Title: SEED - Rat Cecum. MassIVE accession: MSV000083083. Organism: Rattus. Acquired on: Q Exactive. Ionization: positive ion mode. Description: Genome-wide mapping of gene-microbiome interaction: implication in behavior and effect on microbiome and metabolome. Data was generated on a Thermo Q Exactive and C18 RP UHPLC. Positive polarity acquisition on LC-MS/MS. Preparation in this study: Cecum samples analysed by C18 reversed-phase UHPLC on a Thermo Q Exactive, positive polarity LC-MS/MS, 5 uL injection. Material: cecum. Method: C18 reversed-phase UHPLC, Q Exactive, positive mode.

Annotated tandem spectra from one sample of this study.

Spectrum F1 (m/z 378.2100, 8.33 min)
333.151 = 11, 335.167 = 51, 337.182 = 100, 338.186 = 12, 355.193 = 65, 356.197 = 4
Not annotated.

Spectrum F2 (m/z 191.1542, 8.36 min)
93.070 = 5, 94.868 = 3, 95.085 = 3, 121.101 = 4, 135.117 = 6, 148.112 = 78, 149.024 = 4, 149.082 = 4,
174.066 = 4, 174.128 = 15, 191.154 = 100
Ion C12H19N2+, likely [M+H]+ of C12H18N2; structure open.
Peak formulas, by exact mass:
- 191.154: C12H19N2+ precursor
- 174.128: C12H16N+ loss of NH3
- 148.112: C10H14N+ loss of C2H5N
- 135.117: C10H15+ loss of C2H4N2
- 121.101: C9H13+ loss of C3H6N2
- 95.085: C7H11+ loss of C5H8N2
- 93.070: C7H9+ loss of C5H10N2

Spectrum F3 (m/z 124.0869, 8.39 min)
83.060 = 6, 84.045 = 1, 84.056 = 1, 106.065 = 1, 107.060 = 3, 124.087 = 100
Composition C6H10N3+; not identified further.
Peak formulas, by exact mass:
- 124.087: C6H10N3+ precursor
- 107.060: C6H7N2+ loss of NH3
- 84.056: C3H6N3+ loss of C3H4
- 83.060: C4H7N2+ loss of C2H3N

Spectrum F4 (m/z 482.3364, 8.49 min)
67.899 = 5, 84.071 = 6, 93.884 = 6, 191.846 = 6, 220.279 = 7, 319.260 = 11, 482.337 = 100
Unknown.

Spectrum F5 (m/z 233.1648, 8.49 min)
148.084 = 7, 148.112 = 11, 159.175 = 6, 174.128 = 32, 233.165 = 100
Composition C14H21N2O+; not identified further.
Peak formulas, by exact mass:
- 233.165: C14H21N2O+ precursor
- 174.128: C12H16N+ loss of C2H5NO
- 148.112: C10H14N+ loss of C4H7NO
